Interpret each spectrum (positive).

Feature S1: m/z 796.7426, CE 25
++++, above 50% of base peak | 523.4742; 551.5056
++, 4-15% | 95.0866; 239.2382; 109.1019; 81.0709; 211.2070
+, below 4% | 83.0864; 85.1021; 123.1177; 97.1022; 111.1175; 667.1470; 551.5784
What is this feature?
Level 3: TG 46:0 | C49H94O6 | [M+NH4]+. Eluted at 1110 s.
Peak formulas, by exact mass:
  81.0709: C6H9+
  95.0866: C7H11+
  109.1019: C8H13+
  211.2070: C14H27O+
  239.2382: C16H31O+

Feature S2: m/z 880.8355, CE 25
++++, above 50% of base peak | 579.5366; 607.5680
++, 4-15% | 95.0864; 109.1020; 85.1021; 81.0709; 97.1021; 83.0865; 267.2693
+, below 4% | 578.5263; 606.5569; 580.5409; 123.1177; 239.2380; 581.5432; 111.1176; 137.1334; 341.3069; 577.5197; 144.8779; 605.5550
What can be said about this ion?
[M+NH4]+ of TG 52:0, C55H106O6 (rule-based lipid annotation). Only the total of carbons and double bonds is known. Eluted at 1112 s.
Peak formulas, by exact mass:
  81.0709: C6H9+
  83.0865: C6H11+
  85.1021: C6H13+
  95.0864: C7H11+
  97.1021: C7H13+
  109.1020: C8H13+

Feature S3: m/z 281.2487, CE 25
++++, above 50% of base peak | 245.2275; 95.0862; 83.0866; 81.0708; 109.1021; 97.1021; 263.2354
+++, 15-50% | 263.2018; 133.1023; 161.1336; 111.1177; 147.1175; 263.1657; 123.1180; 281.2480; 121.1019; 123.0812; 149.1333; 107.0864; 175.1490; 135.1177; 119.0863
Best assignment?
Composition C18H33O2+; not identified further. Confidence 1.00. Eluted at 1110 s.
Peak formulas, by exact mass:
  81.0708: C6H9+
  83.0866: C6H11+
  95.0862: C7H11+
  97.1021: C7H13+
  107.0864: C8H11+
  109.1021: C8H13+
  111.1177: C8H15+
  119.0863: C9H11+
  121.1019: C9H13+
  123.0812: C8H11O+
  123.1180: C9H15+
  133.1023: C10H13+
  135.1177: C10H15+
  147.1175: C11H15+
  149.1333: C11H17+
  245.2275: C18H29+
  281.2480: C18H33O2+ precursor

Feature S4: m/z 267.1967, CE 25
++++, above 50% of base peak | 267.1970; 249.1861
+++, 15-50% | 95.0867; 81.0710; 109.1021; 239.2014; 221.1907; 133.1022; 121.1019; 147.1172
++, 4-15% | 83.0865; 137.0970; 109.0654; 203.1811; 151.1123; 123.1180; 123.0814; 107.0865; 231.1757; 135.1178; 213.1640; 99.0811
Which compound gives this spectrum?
Level 3: related to FA 18:2;O, with -C2H6 (-30.0470 Da). So [M+H]+ of C16H26O3. The scaffold is a hypothesis. Eluted at 1110 s.
Peak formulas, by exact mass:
  81.0710: C6H9+
  83.0865: C6H11+
  95.0867: C7H11+
  99.0811: C6H11O+
  107.0865: C8H11+
  109.0654: C7H9O+
  109.1021: C8H13+
  121.1019: C9H13+
  123.0814: C8H11O+
  123.1180: C9H15+
  133.1022: C10H13+
  135.1178: C10H15+
  137.0970: C9H13O+
  147.1172: C11H15+
  151.1123: C10H15O+
  203.1811: C15H23+
  231.1757: C16H23O+
  249.1861: C16H25O2+
  267.1970: C16H27O3+ precursor

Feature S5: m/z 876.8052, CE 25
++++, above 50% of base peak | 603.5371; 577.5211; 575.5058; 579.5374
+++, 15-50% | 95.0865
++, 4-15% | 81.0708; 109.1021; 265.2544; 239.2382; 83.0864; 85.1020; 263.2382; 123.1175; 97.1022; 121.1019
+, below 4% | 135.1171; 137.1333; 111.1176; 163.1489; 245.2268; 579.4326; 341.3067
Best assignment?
Lipid: TG 52:2 (C55H102O6, [M+NH4]+). Only the total of carbons and double bonds is known. Eluted at 1109 s.
Peak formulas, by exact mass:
  81.0708: C6H9+
  83.0864: C6H11+
  85.1020: C6H13+
  95.0865: C7H11+
  97.1022: C7H13+
  109.1021: C8H13+
  121.1019: C9H13+
  123.1175: C9H15+
  239.2382: C16H31O+
  263.2382: C18H31O+
  265.2544: C18H33O+
  579.5374: C37H71O4+

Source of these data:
Species: Mus musculus
Acquired on: Thermo Q Exactive Plus Orbitrap
Study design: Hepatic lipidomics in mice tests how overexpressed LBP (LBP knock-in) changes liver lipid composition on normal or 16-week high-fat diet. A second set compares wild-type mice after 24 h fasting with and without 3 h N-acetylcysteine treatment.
This injection: method: positive mode, reversed phase C18; treatment: normal diet; time: 16 weeks; material: liver; genotype: LBP overexpression knock-in (LBP KI/KI)
Project: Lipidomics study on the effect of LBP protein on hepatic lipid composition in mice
